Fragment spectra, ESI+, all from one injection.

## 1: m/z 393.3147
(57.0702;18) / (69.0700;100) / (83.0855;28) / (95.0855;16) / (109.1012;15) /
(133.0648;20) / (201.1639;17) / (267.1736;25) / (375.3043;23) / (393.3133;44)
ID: Ion formula C28H41O+; adduct and structure open. Observed at 501 s.
Assigned peaks: 57.0702 C4H9+; 69.0700 C5H9+; 83.0855 C6H11+; 95.0855 C7H11+; 109.1012 C8H13+; 133.0648 C9H9O+; 201.1639 C15H21+; 267.1736 C19H23O+; 375.3043 C28H39+ loss of H2O; 393.3133 precursor

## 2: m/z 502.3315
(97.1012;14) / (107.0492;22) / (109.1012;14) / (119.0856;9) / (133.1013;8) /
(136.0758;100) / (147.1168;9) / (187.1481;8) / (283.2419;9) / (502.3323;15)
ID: Precursor ion composition C33H44NO3+; no structure assigned. Observed at 498 s.
Assigned peaks: 97.1012 C7H13+; 107.0492 C7H7O+; 109.1012 C8H13+; 119.0856 C9H11+; 136.0758 C8H10NO+; 187.1481 C14H19+; 283.2419 C21H31+; 502.3323 precursor

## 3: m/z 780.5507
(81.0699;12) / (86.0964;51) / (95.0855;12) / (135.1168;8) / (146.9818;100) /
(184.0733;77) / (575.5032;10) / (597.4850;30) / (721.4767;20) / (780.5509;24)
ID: C42H80NNaO8P+; most likely C42H80NO8P as [M+Na]+. No structure assigned. Observed at 514 s.
Assigned peaks: 81.0699 C6H9+; 86.0964 C5H12N+; 95.0855 C7H11+; 146.9818 C2H5NaO4P+; 575.5032 C37H67O4+; 721.4767 C39H71NaO8P+ loss of C3H9N; 780.5509 precursor

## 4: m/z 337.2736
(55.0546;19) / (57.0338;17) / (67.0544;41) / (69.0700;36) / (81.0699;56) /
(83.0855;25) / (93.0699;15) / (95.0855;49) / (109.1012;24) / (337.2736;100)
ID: Ion formula C21H37O3+; adduct and structure open. Observed at 510 s.
Assigned peaks: 55.0546 C4H7+; 57.0338 C3H5O+; 67.0544 C5H7+; 69.0700 C5H9+; 81.0699 C6H9+; 83.0855 C6H11+; 93.0699 C7H9+; 95.0855 C7H11+; 109.1012 C8H13+; 337.2736 precursor

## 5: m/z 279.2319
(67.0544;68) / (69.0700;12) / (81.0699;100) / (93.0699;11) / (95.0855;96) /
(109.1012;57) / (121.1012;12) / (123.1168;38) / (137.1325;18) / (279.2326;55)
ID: Ion formula C18H31O2+; adduct and structure open. Likely class: Fatty Acyls. Observed at 507 s.
Assigned peaks: 67.0544 C5H7+; 69.0700 C5H9+; 81.0699 C6H9+; 93.0699 C7H9+; 95.0855 C7H11+; 109.1012 C8H13+; 123.1168 C9H15+; 137.1325 C10H17+; 279.2326 precursor

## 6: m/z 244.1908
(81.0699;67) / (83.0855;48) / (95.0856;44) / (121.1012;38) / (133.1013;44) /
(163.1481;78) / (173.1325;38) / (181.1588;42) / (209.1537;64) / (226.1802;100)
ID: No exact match. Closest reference: Brassylic acid, O=C(O)CCCCCCCCCCCC(=O)O ([M+H]+ 245.1747), shifted by -0.9840 (+HN -O). Likely C13H25NO3, observed as [M+H]+. Suggests O replaced by NH (such as acid to amide). The scaffold is a hypothesis. Observed at 501 s.
Assigned peaks: 81.0699 C6H9+; 83.0855 C6H11+; 95.0856 C7H11+; 163.1481 C12H19+ loss of CH7NO3; 173.1325 C13H17+ loss of H9NO3; 181.1588 C12H21O+ loss of CH5NO2; 209.1537 C13H21O2+ loss of H2O + NH3; 226.1802 C13H24NO2+ loss of H2O

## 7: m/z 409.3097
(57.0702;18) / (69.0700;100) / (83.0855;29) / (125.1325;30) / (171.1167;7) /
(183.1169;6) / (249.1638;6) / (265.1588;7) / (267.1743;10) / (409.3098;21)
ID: Ion formula C28H41O2+; adduct and structure open. Observed at 509 s.
Assigned peaks: 57.0702 C4H9+; 69.0700 C5H9+; 83.0855 C6H11+; 125.1325 C9H17+; 171.1167 C13H15+; 183.1169 C14H15+; 249.1638 C19H21+; 265.1588 C19H21O+; 267.1743 C19H23O+; 409.3098 precursor
Possible structures for C28H40O2 [M+H]+ (probability): 0.08 Tricholimbrin C, Cc1c2c(cc3c1CCC1(C)C3C(=O)CC1C(C)C=CC(C)C(C)C)CCC(O)C2; 0.03 Citreoanthrasteroide A, Cc1c2c(cc3c1C(=O)CC1(C)C3CCC1C(C)C=CC(C)C(C)C)CCC(O)C2; 0.89 not listed

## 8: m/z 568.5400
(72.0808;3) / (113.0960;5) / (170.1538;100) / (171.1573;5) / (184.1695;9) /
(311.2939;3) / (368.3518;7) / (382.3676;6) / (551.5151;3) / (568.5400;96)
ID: Formula C34H69N3O3 ([M+H]+), rings plus double bonds: 2. No structure assigned. Observed at 506 s.
Assigned peaks: 113.0960 C7H13O+; 170.1538 C10H20NO+; 184.1695 C11H22NO+; 368.3518 C23H46NO2+; 382.3676 C24H48NO2+; 568.5400 precursor

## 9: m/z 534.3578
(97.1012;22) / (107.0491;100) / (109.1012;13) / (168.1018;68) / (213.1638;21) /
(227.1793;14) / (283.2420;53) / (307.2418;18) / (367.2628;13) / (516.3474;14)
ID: The ion is best explained as C34H48NO4+. Observed at 508 s.
Assigned peaks: 97.1012 C7H13+; 107.0491 C7H7O+; 109.1012 C8H13+; 168.1018 C9H14NO2+; 213.1638 C16H21+; 227.1793 C17H23+; 283.2420 C21H31+; 307.2418 C23H31+; 367.2628 C25H35O2+; 516.3474 C34H46NO3+ loss of H2O

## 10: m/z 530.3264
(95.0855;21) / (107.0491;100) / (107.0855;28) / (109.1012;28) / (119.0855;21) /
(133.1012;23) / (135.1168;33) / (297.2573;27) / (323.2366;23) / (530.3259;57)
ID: Ion formula C34H44NO4+; adduct and structure open. Observed at 517 s.
Assigned peaks: 95.0855 C7H11+; 107.0491 C7H7O+; 107.0855 C8H11+; 109.1012 C8H13+; 119.0855 C9H11+; 297.2573 C22H33+; 323.2366 C23H31O+; 530.3259 precursor

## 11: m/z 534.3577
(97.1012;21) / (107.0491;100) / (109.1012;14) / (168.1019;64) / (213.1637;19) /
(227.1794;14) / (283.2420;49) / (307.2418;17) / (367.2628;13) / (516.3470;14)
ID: The ion is best explained as C34H48NO4+. Observed at 518 s.
Assigned peaks: 97.1012 C7H13+; 107.0491 C7H7O+; 109.1012 C8H13+; 168.1019 C9H14NO2+; 213.1637 C16H21+; 227.1794 C17H23+; 283.2420 C21H31+; 307.2418 C23H31+; 367.2628 C25H35O2+; 516.3470 C34H46NO3+ loss of H2O

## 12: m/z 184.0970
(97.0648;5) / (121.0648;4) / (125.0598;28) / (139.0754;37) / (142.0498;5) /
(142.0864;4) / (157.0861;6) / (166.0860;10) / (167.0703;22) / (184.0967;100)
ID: C9H14NO3+; most likely C9H13NO3 as [M+H]+. No structure assigned. Observed at 508 s.
Assigned peaks: 97.0648 C6H9O+ loss of C3H5NO2; 121.0648 C8H9O+ loss of CH5NO2; 125.0598 C7H9O2+ loss of C2H5NO; 139.0754 C8H11O2+ loss of CH3NO; 142.0498 C6H8NO3+ loss of C3H6; 142.0864 C7H12NO2+ loss of C2H2O; 157.0861 C8H13O3+ loss of HCN; 166.0860 C9H12NO2+ loss of H2O; 167.0703 C9H11O3+ loss of NH3; 184.0967 precursor
Possible structures for C9H13NO3 [M+H]+ (probability): 0.15 3-Aipta, CC(=O)C1=C(O)C(C(C)C)NC1=O; 0.85 not listed

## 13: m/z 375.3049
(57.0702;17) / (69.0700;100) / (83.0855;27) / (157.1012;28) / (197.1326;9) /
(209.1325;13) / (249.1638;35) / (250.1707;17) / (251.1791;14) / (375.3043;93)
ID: Ion formula C28H39+; adduct and structure open. Observed at 507 s.
Assigned peaks: 57.0702 C4H9+; 69.0700 C5H9+; 83.0855 C6H11+; 157.1012 C12H13+; 197.1326 C15H17+; 209.1325 C16H17+; 249.1638 C19H21+; 250.1707 C19H22+•; 251.1791 C19H23+; 375.3043 precursor

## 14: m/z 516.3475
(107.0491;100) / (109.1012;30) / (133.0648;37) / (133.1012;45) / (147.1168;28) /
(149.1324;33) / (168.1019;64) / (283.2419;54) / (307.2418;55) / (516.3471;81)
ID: Precursor ion composition C34H46NO3+; no structure assigned. Observed at 513 s.
Assigned peaks: 107.0491 C7H7O+; 109.1012 C8H13+; 133.0648 C9H9O+; 149.1324 C11H17+; 168.1019 C9H14NO2+; 283.2419 C21H31+; 307.2418 C23H31+; 516.3471 precursor

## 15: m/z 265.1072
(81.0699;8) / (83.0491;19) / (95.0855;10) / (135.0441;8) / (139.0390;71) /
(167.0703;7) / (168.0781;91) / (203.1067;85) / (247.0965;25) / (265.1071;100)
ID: Ion formula C14H17O5+; adduct and structure open. Observed at 499 s.
Assigned peaks: 81.0699 C6H9+; 83.0491 C5H7O+; 95.0855 C7H11+; 135.0441 C8H7O2+; 139.0390 C7H7O3+; 167.0703 C9H11O3+ loss of C5H6O2; 168.0781 C9H12O3+•; 203.1067 C13H15O2+ loss of CH2O3; 247.0965 C14H15O4+ loss of H2O; 265.1071 precursor

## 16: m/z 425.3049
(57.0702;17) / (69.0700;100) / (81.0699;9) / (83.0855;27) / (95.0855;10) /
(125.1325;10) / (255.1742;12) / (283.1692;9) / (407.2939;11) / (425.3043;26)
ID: Ion formula C28H41O3+; adduct and structure open. Observed at 517 s.
Assigned peaks: 57.0702 C4H9+; 69.0700 C5H9+; 81.0699 C6H9+; 83.0855 C6H11+; 95.0855 C7H11+; 125.1325 C9H17+; 255.1742 C18H23O+; 283.1692 C19H23O2+; 407.2939 C28H39O2+ loss of H2O; 425.3043 precursor

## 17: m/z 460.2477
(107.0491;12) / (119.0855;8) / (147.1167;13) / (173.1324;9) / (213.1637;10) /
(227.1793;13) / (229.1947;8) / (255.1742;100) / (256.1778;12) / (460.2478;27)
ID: Ion formula C29H34NO4+; adduct and structure open. Observed at 517 s.
Assigned peaks: 107.0491 C7H7O+; 119.0855 C9H11+; 173.1324 C13H17+; 213.1637 C16H21+; 227.1793 C17H23+; 229.1947 C17H25+; 255.1742 C18H23O+; 460.2478 precursor

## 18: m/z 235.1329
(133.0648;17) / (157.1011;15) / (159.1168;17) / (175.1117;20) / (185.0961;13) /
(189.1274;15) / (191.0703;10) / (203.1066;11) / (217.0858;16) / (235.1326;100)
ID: Ion formula C14H19O3+; adduct and structure open. Observed at 503 s.
Assigned peaks: 133.0648 C9H9O+; 157.1011 C12H13+ loss of C2H6O3; 159.1168 C12H15+ loss of C2H4O3; 175.1117 C12H15O+ loss of C2H4O2; 185.0961 C13H13O+ loss of CH6O2; 189.1274 C13H17O+ loss of CH2O2; 191.0703 C11H11O3+ loss of C3H8; 203.1066 C13H15O2+ loss of CH4O; 235.1326 precursor

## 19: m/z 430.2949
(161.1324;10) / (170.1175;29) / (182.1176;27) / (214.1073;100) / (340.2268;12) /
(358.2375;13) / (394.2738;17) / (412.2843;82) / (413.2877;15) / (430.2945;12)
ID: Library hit: CCC(C)c1c(O)c(C(=O)C2C3C(C)CC(C)CC3C=CC2C2(C)OC2C)c(O)n1C; C26H39NO4; [M+H]+. Observed at 515 s.
Assigned peaks: 161.1324 C12H17+; 170.1175 C9H16NO2+ (*c1c(O)c(C(C)CC)n(C)c1O); 182.1176 C10H16NO2+; 214.1073 C10H16NO4+; 340.2268 C22H30NO2+ loss of C4H10O2; 358.2375 C22H32NO3+ (*C1C=CC2CC(C)CC(C)C2C1C(=O)c1c(O)c(C(C)CC)n(C)c1O); 394.2738 C26H36NO2+ loss of 2 H2O; 412.2843 C26H38NO3+ loss of H2O; 430.2945 precursor

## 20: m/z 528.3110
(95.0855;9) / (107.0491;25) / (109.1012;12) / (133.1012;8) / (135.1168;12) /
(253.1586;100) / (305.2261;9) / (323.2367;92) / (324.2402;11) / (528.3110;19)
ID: Ion formula C34H42NO4+; adduct and structure open. Observed at 506 s.
Assigned peaks: 95.0855 C7H11+; 107.0491 C7H7O+; 109.1012 C8H13+; 253.1586 C18H21O+; 305.2261 C23H29+; 323.2367 C23H31O+; 528.3110 precursor

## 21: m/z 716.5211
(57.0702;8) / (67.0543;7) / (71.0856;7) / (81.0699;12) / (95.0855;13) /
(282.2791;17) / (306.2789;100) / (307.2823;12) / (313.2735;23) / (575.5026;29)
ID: [M+H]+ of PE 34:2, C39H74NO8P. Observed at 517 s.
Assigned peaks: 57.0702 C4H9+; 67.0543 C5H7+; 71.0856 C5H11+; 81.0699 C6H9+; 95.0855 C7H11+; 282.2791 C18H36NO+; 306.2789 C20H36NO+; 313.2735 C19H37O3+; 575.5026 C37H67O4+

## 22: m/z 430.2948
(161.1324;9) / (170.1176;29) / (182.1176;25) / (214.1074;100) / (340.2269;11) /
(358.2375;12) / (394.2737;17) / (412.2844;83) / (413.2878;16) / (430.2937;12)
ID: C26H39NO4, [M+H]+, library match (level 2). SMILES C(C)(CC)c1c(O)c(C(=O)C2C3C(C)CC(C)CC3C=CC2C2(C)OC2C)c(O)n1C. Observed at 504 s.
Assigned peaks: 161.1324 C12H17+; 170.1176 C9H16NO2+ (*c1c(O)c(C(C)CC)n(C)c1O); 182.1176 C10H16NO2+; 214.1074 C10H16NO4+; 340.2269 C22H30NO2+ loss of C4H10O2; 358.2375 C22H32NO3+ (*C1C=CC2CC(C)CC(C)C2C1C(=O)c1c(O)c(C(C)CC)n(C)c1O); 394.2737 C26H36NO2+ loss of 2 H2O; 412.2844 C26H38NO3+ loss of H2O; 430.2937 precursor

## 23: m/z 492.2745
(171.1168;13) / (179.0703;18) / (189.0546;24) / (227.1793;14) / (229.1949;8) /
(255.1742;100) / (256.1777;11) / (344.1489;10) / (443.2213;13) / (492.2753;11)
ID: Tentative composition C30H38NO5+. Observed at 499 s.
Assigned peaks: 171.1168 C13H15+; 179.0703 C10H11O3+; 189.0546 C11H9O3+; 227.1793 C17H23+; 229.1949 C17H25+; 255.1742 C18H23O+; 344.1489 C19H22NO5+; 443.2213 C29H31O4+ loss of CH7NO; 492.2753 precursor

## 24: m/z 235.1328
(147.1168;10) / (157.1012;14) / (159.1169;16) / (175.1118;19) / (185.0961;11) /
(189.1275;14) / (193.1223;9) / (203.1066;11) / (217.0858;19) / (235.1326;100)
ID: Ion formula C14H19O3+; adduct and structure open. Observed at 514 s.
Assigned peaks: 157.1012 C12H13+ loss of C2H6O3; 159.1169 C12H15+ loss of C2H4O3; 175.1118 C12H15O+ loss of C2H4O2; 185.0961 C13H13O+ loss of CH6O2; 189.1275 C13H17O+ loss of CH2O2; 193.1223 C12H17O2+ loss of C2H2O; 203.1066 C13H15O2+ loss of CH4O; 235.1326 precursor

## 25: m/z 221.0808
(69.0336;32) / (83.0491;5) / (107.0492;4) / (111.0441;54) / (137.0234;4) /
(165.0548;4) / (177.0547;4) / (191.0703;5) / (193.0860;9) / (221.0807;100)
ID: Ion formula C12H13O4+; adduct and structure open. Observed at 508 s.
Assigned peaks: 69.0336 C4H5O+; 83.0491 C5H7O+; 107.0492 C7H7O+; 111.0441 C6H7O2+; 137.0234 C7H5O3+ loss of C5H8O; 165.0548 C9H9O3+ loss of C3H4O; 177.0547 C10H9O3+ loss of C2H4O; 191.0703 C11H11O3+ loss of CH2O; 193.0860 C11H13O3+ loss of CO; 221.0807 precursor

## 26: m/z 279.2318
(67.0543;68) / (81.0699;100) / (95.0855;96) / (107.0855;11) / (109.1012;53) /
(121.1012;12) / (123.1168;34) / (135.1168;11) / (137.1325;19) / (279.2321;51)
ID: Ion formula C18H31O2+; adduct and structure open. Observed at 518 s.
Assigned peaks: 67.0543 C5H7+; 81.0699 C6H9+; 95.0855 C7H11+; 107.0855 C8H11+; 109.1012 C8H13+; 123.1168 C9H15+; 137.1325 C10H17+; 279.2321 precursor

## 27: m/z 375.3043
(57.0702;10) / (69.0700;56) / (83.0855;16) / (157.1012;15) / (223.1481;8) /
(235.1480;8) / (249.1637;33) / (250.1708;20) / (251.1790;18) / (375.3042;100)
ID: Ion formula C28H39+; adduct and structure open. Observed at 519 s.
Assigned peaks: 57.0702 C4H9+; 69.0700 C5H9+; 83.0855 C6H11+; 157.1012 C12H13+; 223.1481 C17H19+; 235.1480 C18H19+; 249.1637 C19H21+; 250.1708 C19H22+•; 251.1790 C19H23+; 375.3042 precursor

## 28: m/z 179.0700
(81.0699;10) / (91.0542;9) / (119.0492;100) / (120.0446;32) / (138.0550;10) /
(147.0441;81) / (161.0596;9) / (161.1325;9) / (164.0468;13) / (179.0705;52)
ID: Ion formula C10H11O3+; adduct and structure open. Observed at 505 s.
Assigned peaks: 81.0699 C6H9+ loss of C4H2O3; 91.0542 C7H7+ loss of C3H4O3; 119.0492 C8H7O+ loss of C2H4O2; 147.0441 C9H7O2+ loss of CH4O; 161.0596 C10H9O2+ loss of H2O; 164.0468 C9H8O3+•; 179.0705 precursor

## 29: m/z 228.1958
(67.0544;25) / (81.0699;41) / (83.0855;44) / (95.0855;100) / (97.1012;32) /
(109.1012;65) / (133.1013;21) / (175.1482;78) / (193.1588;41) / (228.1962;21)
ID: Ion formula C13H26NO2+; adduct and structure open. Likely class: Fatty Acyls. Observed at 501 s.
Assigned peaks: 67.0544 C5H7+; 81.0699 C6H9+; 83.0855 C6H11+; 95.0855 C7H11+; 97.1012 C7H13+; 109.1012 C8H13+; 175.1482 C13H19+ loss of 2 H2O + NH3; 193.1588 C13H21O+ loss of H2O + NH3; 228.1962 precursor

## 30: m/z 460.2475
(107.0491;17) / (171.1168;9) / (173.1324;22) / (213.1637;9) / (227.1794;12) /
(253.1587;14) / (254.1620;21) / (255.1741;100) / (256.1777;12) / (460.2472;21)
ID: Ion formula C29H34NO4+; adduct and structure open. Observed at 507 s.
Assigned peaks: 107.0491 C7H7O+; 171.1168 C13H15+; 173.1324 C13H17+; 213.1637 C16H21+; 227.1794 C17H23+; 253.1587 C18H21O+; 255.1741 C18H23O+; 460.2472 precursor

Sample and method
Species: Alternaria
MS platform: Q Exactive
Sample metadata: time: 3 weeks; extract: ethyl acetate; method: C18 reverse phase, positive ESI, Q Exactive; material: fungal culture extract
Project: Chemical and Genetic Fungal Diversity
Tags: LCMS, ALTERNARIA
